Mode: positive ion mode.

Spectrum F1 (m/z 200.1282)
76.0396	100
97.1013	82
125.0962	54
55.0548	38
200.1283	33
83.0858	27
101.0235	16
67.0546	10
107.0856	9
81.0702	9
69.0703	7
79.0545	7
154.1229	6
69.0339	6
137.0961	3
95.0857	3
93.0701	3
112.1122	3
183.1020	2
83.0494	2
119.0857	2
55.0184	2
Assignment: Level 3: related to the [M+H-H2O]+ ion of 3-hydroxylauroyl glycine, CCCCCCCCCC(O)CC(=O)NCC(=O)O, with -C4H8 (-56.0626 Da). That gives C10H18NO3+. Treat the relationship as a lead only. Observed at 181 s.
Assigned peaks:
55.0184 = C3H3O+
55.0548 = C4H7+
67.0546 = C5H7+
69.0339 = C4H5O+
69.0703 = C5H9+
76.0396 = C2H6NO2+
79.0545 = C6H7+
81.0702 = C6H9+
83.0858 = C6H11+
93.0701 = C7H9+
95.0857 = C7H11+
97.1013 = C7H13+
107.0856 = C8H11+ loss of C2H7NO3
125.0962 = C8H13O+ loss of C2H5NO2
154.1229 = C9H16NO+ loss of CH2O2
200.1283 = precursor

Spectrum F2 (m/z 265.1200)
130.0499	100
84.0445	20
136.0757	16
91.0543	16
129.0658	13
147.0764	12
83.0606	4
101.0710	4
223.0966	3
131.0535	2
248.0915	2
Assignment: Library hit: Phenylacetylglutamine; C13H16N2O4; [M+H]+; O=C(O)C(CCC(N)=O)NC(=O)Cc1ccccc1. Isomers are not excluded. Belongs to Organic acids and derivatives > Carboxylic acids and derivatives. Observed at 168 s.
Assigned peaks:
83.0606 = C4H7N2+
84.0445 = C4H6NO+
91.0543 = C7H7+ benzyl/tropylium
101.0710 = C4H9N2O+
129.0658 = C5H9N2O2+
130.0499 = C5H8NO3+ from *C(CCC(N)=O)C(=O)O
136.0757 = C8H10NO+ from *NC(=O)Cc1ccccc1
147.0764 = C5H11N2O3+ from *NC(CCC(N)=O)C(=O)O
248.0915 = C13H14NO4+ loss of NH3

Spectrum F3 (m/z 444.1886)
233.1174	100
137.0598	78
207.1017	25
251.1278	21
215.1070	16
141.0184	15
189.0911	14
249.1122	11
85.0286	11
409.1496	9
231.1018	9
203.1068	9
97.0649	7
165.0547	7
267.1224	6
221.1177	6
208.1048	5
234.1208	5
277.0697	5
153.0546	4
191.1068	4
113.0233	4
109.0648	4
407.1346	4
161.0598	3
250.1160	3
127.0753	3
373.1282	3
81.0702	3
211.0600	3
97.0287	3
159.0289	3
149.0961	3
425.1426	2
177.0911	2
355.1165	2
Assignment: Likely formula C20H26O10 ([M+NH4]+, ion C20H30NO10+). Class: Organooxygen compounds. Observed at 166 s.
Assigned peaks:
85.0286 = C4H5O2+
97.0649 = C6H9O+
137.0598 = C8H9O2+
141.0184 = C6H5O4+
153.0546 = C8H9O3+
165.0547 = C9H9O3+
189.0911 = C12H13O2+
203.1068 = C13H15O2+
207.1017 = C12H15O3+
215.1070 = C14H15O2+
221.1177 = C13H17O3+
231.1018 = C14H15O3+
233.1174 = C14H17O3+
249.1122 = C14H17O4+
251.1278 = C14H19O4+
267.1224 = C14H19O5+
409.1496 = C20H25O9+ loss of H2O + NH3
Ranked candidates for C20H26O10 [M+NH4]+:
delta-CEHC glucuronide, Cc1cc(OC2OC(C(=O)O)C(O)C(O)C2O)cc2c1OC(C)(CCC(=O)O)CC2 0.13
not listed 0.87

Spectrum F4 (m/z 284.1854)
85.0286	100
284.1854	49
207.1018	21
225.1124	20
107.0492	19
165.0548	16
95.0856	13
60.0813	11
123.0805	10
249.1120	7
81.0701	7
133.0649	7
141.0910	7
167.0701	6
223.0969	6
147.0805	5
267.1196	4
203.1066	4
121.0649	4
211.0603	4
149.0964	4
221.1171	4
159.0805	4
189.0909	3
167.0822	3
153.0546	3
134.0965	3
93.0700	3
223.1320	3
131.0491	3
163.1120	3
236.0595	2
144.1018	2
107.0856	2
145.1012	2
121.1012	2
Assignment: Level 3: CAR 8:2 | C15H25NO4 | [M+H]+. Observed at 158 s.
Assigned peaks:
60.0813 = C3H10N+
81.0701 = C6H9+
85.0286 = C4H5O2+
95.0856 = C7H11+
107.0492 = C7H7O+
121.0649 = C8H9O+
123.0805 = C8H11O+
133.0649 = C9H9O+
141.0910 = C8H13O2+
147.0805 = C10H11O+
149.0964 = C10H13O+
167.0701 = C9H11O3+
203.1066 = C13H15O2+ loss of C2H11NO2
207.1018 = C12H15O3+ loss of C3H11NO
225.1124 = C12H17O4+ loss of C3H9N
284.1854 = precursor

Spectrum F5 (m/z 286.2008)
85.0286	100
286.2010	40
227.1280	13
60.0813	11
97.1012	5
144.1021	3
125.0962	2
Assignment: Ion formula C15H28NO4+; adduct and structure open. Class: Fatty Acyls. Observed at 175 s.
Assigned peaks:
60.0813 = C3H10N+
85.0286 = C4H5O2+
97.1012 = C7H13+
227.1280 = C12H19O4+ loss of C3H9N
286.2010 = precursor

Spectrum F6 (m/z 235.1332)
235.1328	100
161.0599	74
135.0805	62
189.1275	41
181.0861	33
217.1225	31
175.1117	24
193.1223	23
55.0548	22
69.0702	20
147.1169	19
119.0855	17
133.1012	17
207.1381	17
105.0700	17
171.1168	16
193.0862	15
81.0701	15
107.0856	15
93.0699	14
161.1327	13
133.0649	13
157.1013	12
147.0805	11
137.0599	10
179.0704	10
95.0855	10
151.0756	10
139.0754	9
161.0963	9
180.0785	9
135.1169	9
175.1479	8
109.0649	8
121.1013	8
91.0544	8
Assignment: Ion formula C14H19O3+; adduct and structure open. Observed at 168 s.
Assigned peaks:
55.0548 = C4H7+
69.0702 = C5H9+
81.0701 = C6H9+
91.0544 = C7H7+
93.0699 = C7H9+
95.0855 = C7H11+
105.0700 = C8H9+
107.0856 = C8H11+
109.0649 = C7H9O+
119.0855 = C9H11+
121.1013 = C9H13+
133.0649 = C9H9O+
133.1012 = C10H13+
135.0805 = C9H11O+
135.1169 = C10H15+
137.0599 = C8H9O2+ loss of C6H10O
139.0754 = C8H11O2+ loss of C6H8O
147.0805 = C10H11O+ loss of C4H8O2
147.1169 = C11H15+ loss of C3H4O3
151.0756 = C9H11O2+ loss of C5H8O
157.1013 = C12H13+ loss of C2H6O3
161.0599 = C10H9O2+ loss of C4H10O
161.0963 = C11H13O+ loss of C3H6O2
161.1327 = C12H17+ loss of C2H2O3
171.1168 = C13H15+ loss of CH2O2 + H2O
175.1117 = C12H15O+ loss of C2H4O2
179.0704 = C10H11O3+ loss of C4H8
180.0785 = C10H12O3+•
181.0861 = C10H13O3+ loss of C4H6
189.1275 = C13H17O+ loss of CH2O2
193.0862 = C11H13O3+ loss of C3H6
193.1223 = C12H17O2+ loss of C2H2O
207.1381 = C13H19O2+ loss of CO
217.1225 = C14H17O2+ loss of H2O
235.1328 = precursor

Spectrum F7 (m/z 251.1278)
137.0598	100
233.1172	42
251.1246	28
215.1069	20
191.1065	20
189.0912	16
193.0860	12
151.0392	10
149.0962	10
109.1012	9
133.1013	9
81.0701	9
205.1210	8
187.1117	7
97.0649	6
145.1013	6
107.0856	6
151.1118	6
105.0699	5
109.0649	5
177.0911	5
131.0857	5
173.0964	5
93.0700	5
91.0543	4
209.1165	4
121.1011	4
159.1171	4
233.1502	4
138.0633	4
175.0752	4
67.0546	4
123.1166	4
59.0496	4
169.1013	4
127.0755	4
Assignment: Ion formula C14H19O4+; adduct and structure open. Observed at 165 s.
Assigned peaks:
81.0701 = C6H9+
91.0543 = C7H7+
93.0700 = C7H9+
97.0649 = C6H9O+
105.0699 = C8H9+
107.0856 = C8H11+
109.0649 = C7H9O+
109.1012 = C8H13+
121.1011 = C9H13+
131.0857 = C10H11+
133.1013 = C10H13+
137.0598 = C8H9O2+
145.1013 = C11H13+
149.0962 = C10H13O+
151.0392 = C8H7O3+
151.1118 = C10H15O+
159.1171 = C12H15+ loss of C2H4O4
173.0964 = C12H13O+ loss of C2H6O3
177.0911 = C11H13O2+ loss of C3H6O2
187.1117 = C13H15O+ loss of CH2O2 + H2O
189.0912 = C12H13O2+ loss of C2H6O2
191.1065 = C12H15O2+ loss of C2H4O2
193.0860 = C11H13O3+ loss of C3H6O
209.1165 = C12H17O3+ loss of C2H2O
215.1069 = C14H15O2+ loss of 2 H2O
233.1172 = C14H17O3+ loss of H2O

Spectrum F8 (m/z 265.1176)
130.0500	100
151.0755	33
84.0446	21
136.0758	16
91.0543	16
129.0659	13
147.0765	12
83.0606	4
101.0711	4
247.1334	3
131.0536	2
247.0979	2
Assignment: Putatively Phenylacetylglutamine (C13H16N2O4, [M+H]+): NC(=O)CCC(NC(=O)Cc1ccccc1)C(=O)O. Compound class: Carboxylic acids and derivatives. Observed at 179 s.
Assigned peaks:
83.0606 = C4H7N2+
84.0446 = C4H6NO+
91.0543 = C7H7+ benzyl/tropylium
101.0711 = C4H9N2O+
129.0659 = C5H9N2O2+
130.0500 = C5H8NO3+ from *C(CCC(N)=O)C(=O)O
136.0758 = C8H10NO+ from *NC(=O)Cc1ccccc1
147.0765 = C5H11N2O3+ from *NC(CCC(N)=O)C(=O)O

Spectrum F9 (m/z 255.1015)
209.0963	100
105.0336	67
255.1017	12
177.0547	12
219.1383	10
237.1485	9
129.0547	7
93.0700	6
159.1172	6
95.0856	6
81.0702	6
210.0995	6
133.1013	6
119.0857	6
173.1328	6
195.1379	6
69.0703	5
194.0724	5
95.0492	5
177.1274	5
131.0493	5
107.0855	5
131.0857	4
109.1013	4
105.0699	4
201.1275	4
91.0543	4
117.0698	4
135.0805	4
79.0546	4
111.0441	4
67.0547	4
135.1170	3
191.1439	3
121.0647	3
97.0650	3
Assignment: Tentative: Ketoprofen (C16H14O3, [M+H]+), CC(C(=O)O)c1cccc(C(=O)c2ccccc2)c1, or a close isomer. Class: Benzenoids / Benzene and substituted derivatives. Observed at 157 s.
Assigned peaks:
93.0700 = C7H9+
95.0492 = C6H7O+
105.0336 = C7H5O+
121.0647 = C8H9O+
131.0493 = C9H7O+
177.0547 = C10H9O3+ loss of C6H6
209.0963 = C15H13O+ loss of CH2O2
255.1017 = precursor

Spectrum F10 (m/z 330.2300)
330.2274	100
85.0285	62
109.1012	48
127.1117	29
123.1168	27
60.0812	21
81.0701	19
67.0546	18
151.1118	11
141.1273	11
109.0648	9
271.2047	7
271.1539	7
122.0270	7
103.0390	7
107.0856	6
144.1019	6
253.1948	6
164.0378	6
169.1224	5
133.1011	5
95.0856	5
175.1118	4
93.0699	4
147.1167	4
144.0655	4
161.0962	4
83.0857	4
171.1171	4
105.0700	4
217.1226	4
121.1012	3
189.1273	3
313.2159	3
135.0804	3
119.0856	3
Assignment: Likely formula C17H31NO5 ([M+H]+, ion C17H32NO5+). Observed at 188 s.
Assigned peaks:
60.0812 = C3H10N+
67.0546 = C5H7+
81.0701 = C6H9+
83.0857 = C6H11+
85.0285 = C4H5O2+
93.0699 = C7H9+
95.0856 = C7H11+
103.0390 = C4H7O3+
105.0700 = C8H9+
107.0856 = C8H11+
109.0648 = C7H9O+
109.1012 = C8H13+
119.0856 = C9H11+
121.1012 = C9H13+
123.1168 = C9H15+
127.1117 = C8H15O+
133.1011 = C10H13+
135.0804 = C9H11O+
141.1273 = C9H17O+
144.0655 = C6H10NO3+
144.1019 = C7H14NO2+
147.1167 = C11H15+
151.1118 = C10H15O+
161.0962 = C11H13O+
169.1224 = C10H17O2+
171.1171 = C13H15+
175.1118 = C12H15O+
217.1226 = C14H17O2+
271.1539 = C14H23O5+ loss of C3H9N
330.2274 = precursor

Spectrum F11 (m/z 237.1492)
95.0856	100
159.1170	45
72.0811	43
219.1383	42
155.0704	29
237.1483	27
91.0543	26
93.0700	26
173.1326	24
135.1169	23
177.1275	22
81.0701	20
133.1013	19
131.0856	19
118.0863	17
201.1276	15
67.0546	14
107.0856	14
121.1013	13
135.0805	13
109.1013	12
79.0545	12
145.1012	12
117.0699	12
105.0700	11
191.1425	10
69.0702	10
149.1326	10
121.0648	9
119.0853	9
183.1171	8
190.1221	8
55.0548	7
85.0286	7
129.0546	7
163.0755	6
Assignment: Ion formula C14H21O3+; adduct and structure open. Observed at 192 s.
Assigned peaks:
55.0548 = C4H7+
67.0546 = C5H7+
69.0702 = C5H9+
79.0545 = C6H7+
81.0701 = C6H9+
85.0286 = C4H5O2+
91.0543 = C7H7+
93.0700 = C7H9+
95.0856 = C7H11+
105.0700 = C8H9+
107.0856 = C8H11+
109.1013 = C8H13+
117.0699 = C9H9+
119.0853 = C9H11+
121.0648 = C8H9O+
121.1013 = C9H13+
129.0546 = C6H9O3+
131.0856 = C10H11+
133.1013 = C10H13+
135.0805 = C9H11O+
135.1169 = C10H15+
145.1012 = C11H13+ loss of C3H8O3
149.1326 = C11H17+ loss of C3H4O3
155.0704 = C8H11O3+ loss of C6H10
159.1170 = C12H15+ loss of C2H6O3
163.0755 = C10H11O2+ loss of C4H10O
173.1326 = C13H17+ loss of CH2O2 + H2O
177.1275 = C12H17O+ loss of C2H4O2
183.1171 = C14H15+ loss of 3 H2O
191.1425 = C13H19O+ loss of CH2O2
201.1276 = C14H17O+ loss of 2 H2O
219.1383 = C14H19O2+ loss of H2O
237.1483 = precursor

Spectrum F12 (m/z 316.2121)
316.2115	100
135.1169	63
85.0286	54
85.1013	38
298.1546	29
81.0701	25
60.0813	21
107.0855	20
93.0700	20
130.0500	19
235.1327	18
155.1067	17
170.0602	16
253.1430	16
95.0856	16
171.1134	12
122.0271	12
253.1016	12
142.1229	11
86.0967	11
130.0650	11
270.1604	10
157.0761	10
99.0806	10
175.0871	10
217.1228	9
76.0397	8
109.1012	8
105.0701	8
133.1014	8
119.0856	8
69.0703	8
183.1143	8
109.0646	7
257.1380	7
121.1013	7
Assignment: [M+H]+ of CAR 9:1;O, C16H29NO5 (rule-based lipid annotation). Only the carbons, unsaturation and extra oxygens of the chain are known. Observed at 170 s.
Assigned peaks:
60.0813 = C3H10N+
69.0703 = C5H9+
76.0397 = C2H6NO2+
81.0701 = C6H9+
85.0286 = C4H5O2+
85.1013 = C6H13+
86.0967 = C5H12N+
93.0700 = C7H9+
95.0856 = C7H11+
99.0806 = C6H11O+
105.0701 = C8H9+
107.0855 = C8H11+
109.0646 = C7H9O+
109.1012 = C8H13+
119.0856 = C9H11+
121.1013 = C9H13+
130.0500 = C5H8NO3+
130.0650 = C9H8N+
133.1014 = C10H13+
135.1169 = C10H15+
142.1229 = C8H16NO+
155.1067 = C9H15O2+
217.1228 = C14H17O2+ loss of C2H13NO3
235.1327 = C14H19O3+ loss of C2H11NO2
253.1430 = C14H21O4+ loss of C2H9NO
257.1380 = C13H21O5+ loss of C3H9N
316.2115 = precursor

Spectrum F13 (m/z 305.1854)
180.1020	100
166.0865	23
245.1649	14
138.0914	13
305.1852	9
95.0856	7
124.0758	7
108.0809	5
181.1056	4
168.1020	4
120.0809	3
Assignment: Ion formula C17H25N2O3+; adduct and structure open. Observed at 167 s.
Assigned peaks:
95.0856 = C7H11+
108.0809 = C7H10N+
124.0758 = C7H10NO+
138.0914 = C8H12NO+
166.0865 = C9H12NO2+
180.1020 = C10H14NO2+
245.1649 = C15H21N2O+ loss of C2H4O2
305.1852 = precursor

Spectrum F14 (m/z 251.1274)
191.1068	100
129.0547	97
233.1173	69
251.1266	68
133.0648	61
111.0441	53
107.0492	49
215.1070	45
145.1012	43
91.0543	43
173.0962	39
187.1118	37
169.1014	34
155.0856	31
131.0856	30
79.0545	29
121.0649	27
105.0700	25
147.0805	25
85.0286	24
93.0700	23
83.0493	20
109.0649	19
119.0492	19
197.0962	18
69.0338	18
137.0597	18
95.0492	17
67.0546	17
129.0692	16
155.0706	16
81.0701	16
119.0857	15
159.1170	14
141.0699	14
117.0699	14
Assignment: Ion formula C14H19O4+; adduct and structure open. Observed at 194 s.
Assigned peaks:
67.0546 = C5H7+
69.0338 = C4H5O+
79.0545 = C6H7+
81.0701 = C6H9+
83.0493 = C5H7O+
85.0286 = C4H5O2+
91.0543 = C7H7+
93.0700 = C7H9+
95.0492 = C6H7O+
105.0700 = C8H9+
107.0492 = C7H7O+
109.0649 = C7H9O+
111.0441 = C6H7O2+
117.0699 = C9H9+
119.0492 = C8H7O+
119.0857 = C9H11+
121.0649 = C8H9O+
129.0547 = C6H9O3+
129.0692 = C10H9+
131.0856 = C10H11+
133.0648 = C9H9O+
137.0597 = C8H9O2+
141.0699 = C11H9+
145.1012 = C11H13+
147.0805 = C10H11O+
155.0706 = C8H11O3+ loss of C6H8O
155.0856 = C12H11+ loss of C2H8O4
159.1170 = C12H15+ loss of C2H4O4
169.1014 = C13H13+ loss of CH6O4
173.0962 = C12H13O+ loss of C2H6O3
187.1118 = C13H15O+ loss of CH2O2 + H2O
191.1068 = C12H15O2+ loss of C2H4O2
197.0962 = C14H13O+ loss of 3 H2O
215.1070 = C14H15O2+ loss of 2 H2O
233.1173 = C14H17O3+ loss of H2O
251.1266 = precursor

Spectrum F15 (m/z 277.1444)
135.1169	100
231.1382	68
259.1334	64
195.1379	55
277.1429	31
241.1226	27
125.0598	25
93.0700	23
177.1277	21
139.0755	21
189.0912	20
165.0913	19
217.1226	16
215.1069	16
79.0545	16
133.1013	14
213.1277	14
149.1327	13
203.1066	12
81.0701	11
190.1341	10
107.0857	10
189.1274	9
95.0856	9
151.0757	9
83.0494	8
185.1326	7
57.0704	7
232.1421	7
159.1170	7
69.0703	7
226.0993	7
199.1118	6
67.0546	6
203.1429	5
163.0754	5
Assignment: Tentative composition C16H21O4+. Observed at 187 s.
Assigned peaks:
57.0704 = C4H9+
67.0546 = C5H7+
69.0703 = C5H9+
79.0545 = C6H7+
81.0701 = C6H9+
83.0494 = C5H7O+
93.0700 = C7H9+
95.0856 = C7H11+
107.0857 = C8H11+
125.0598 = C7H9O2+
133.1013 = C10H13+
135.1169 = C10H15+
139.0755 = C8H11O2+
149.1327 = C11H17+
151.0757 = C9H11O2+
159.1170 = C12H15+
163.0754 = C10H11O2+
165.0913 = C10H13O2+
177.1277 = C12H17O+
185.1326 = C14H17+ loss of C2H4O4
189.0912 = C12H13O2+ loss of C4H8O2
189.1274 = C13H17O+ loss of C3H4O3
195.1379 = C12H19O2+ loss of C4H2O2
199.1118 = C14H15O+ loss of C2H6O3
203.1066 = C13H15O2+ loss of C3H6O2
203.1429 = C14H19O+ loss of C2H2O3
213.1277 = C15H17O+ loss of CH2O2 + H2O
215.1069 = C14H15O2+ loss of C2H6O2
217.1226 = C14H17O2+ loss of C2H4O2
231.1382 = C15H19O2+ loss of CH2O2
241.1226 = C16H17O2+ loss of 2 H2O
259.1334 = C16H19O3+ loss of H2O
277.1429 = precursor

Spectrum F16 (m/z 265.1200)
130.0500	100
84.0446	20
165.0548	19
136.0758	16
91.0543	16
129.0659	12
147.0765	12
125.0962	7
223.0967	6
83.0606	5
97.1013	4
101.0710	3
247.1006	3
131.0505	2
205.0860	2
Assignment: [M+H]+ of Phenylacetylglutamine (C13H16N2O4); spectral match. NC(=O)CCC(NC(=O)Cc1ccccc1)C(=O)O. (Carboxylic acids and derivatives). Observed at 157 s.
Assigned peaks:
83.0606 = C4H7N2+
84.0446 = C4H6NO+
91.0543 = C7H7+ benzyl/tropylium
101.0710 = C4H9N2O+
129.0659 = C5H9N2O2+
130.0500 = C5H8NO3+ from *C(CCC(N)=O)C(=O)O
136.0758 = C8H10NO+ from *NC(=O)Cc1ccccc1
147.0765 = C5H11N2O3+ from *NC(CCC(N)=O)C(=O)O

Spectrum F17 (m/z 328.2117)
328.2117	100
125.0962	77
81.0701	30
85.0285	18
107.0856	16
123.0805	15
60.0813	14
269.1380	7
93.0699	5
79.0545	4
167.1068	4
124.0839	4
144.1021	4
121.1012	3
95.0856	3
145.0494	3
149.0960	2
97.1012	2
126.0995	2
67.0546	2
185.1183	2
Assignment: Ion formula C17H30NO5+; adduct and structure open. Observed at 162 s.
Assigned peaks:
60.0813 = C3H10N+
79.0545 = C6H7+
81.0701 = C6H9+
85.0285 = C4H5O2+
93.0699 = C7H9+
107.0856 = C8H11+
123.0805 = C8H11O+
125.0962 = C8H13O+
144.1021 = C7H14NO2+
167.1068 = C10H15O2+
269.1380 = C14H21O5+ loss of C3H9N
328.2117 = precursor

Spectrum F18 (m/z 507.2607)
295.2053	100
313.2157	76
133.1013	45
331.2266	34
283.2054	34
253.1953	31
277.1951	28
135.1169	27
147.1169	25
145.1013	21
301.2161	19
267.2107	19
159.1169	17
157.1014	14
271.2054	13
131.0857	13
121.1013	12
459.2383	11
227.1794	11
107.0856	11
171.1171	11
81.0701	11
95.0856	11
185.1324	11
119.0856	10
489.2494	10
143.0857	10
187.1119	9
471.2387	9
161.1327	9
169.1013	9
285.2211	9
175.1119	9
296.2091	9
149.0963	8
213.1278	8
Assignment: Ion formula C27H39O9+; adduct and structure open. Class: Steroids and steroid derivatives. Observed at 182 s.
Assigned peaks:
81.0701 = C6H9+
95.0856 = C7H11+
107.0856 = C8H11+
119.0856 = C9H11+
121.1013 = C9H13+
131.0857 = C10H11+
133.1013 = C10H13+
135.1169 = C10H15+
143.0857 = C11H11+
145.1013 = C11H13+
147.1169 = C11H15+
149.0963 = C10H13O+
157.1014 = C12H13+
159.1169 = C12H15+
161.1327 = C12H17+
169.1013 = C13H13+
171.1171 = C13H15+
175.1119 = C12H15O+
185.1324 = C14H17+
187.1119 = C13H15O+
213.1278 = C15H17O+
227.1794 = C17H23+
253.1953 = C19H25+
267.2107 = C20H27+
271.2054 = C19H27O+
277.1951 = C21H25+
283.2054 = C20H27O+
285.2211 = C20H29O+
295.2053 = C21H27O+
301.2161 = C20H29O2+
313.2157 = C21H29O2+
331.2266 = C21H31O3+
459.2383 = C26H35O7+ loss of CH4O2
471.2387 = C27H35O7+ loss of 2 H2O
489.2494 = C27H37O8+ loss of H2O
Ranked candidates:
Cortolone-3-glucuronide, CC12CC(OC3OC(C(=O)O)C(O)C(O)C3O)CCC1CCC1C2C(=O)CC2(C)C1CCC2(O)C(O)CO as [M+H-2H2O]+ 0.18
CC12CCC(OC3OC(C(=O)O)C(O)C(O)C3O)CC1CCC1C2C(O)CC2(C)C1CCC2(O)C(=O)CO as [M+H-2H2O]+ 0.11
CC12CC(=O)C3C(CCC4CC(OC5OC(C(=O)O)C(O)C(O)C5O)CCC43C)C1CCC2C(=O)CO as [M+H-H2O]+ 0.06
CC12CC(=O)C3C(CCC4CC(O)CCC43C)C1CCC2C(=O)COC1OC(C(=O)O)C(O)C(O)C1O as [M+H-H2O]+ 0.04
not listed 0.61

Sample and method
Source: Homo sapiens
Instrument: Q Exactive
Clinical group: healthy
Method: C18 positive ESI, Q Exactive
Extract: methanol
Material: urine
Dataset: Amerindians UrbanizationGradient
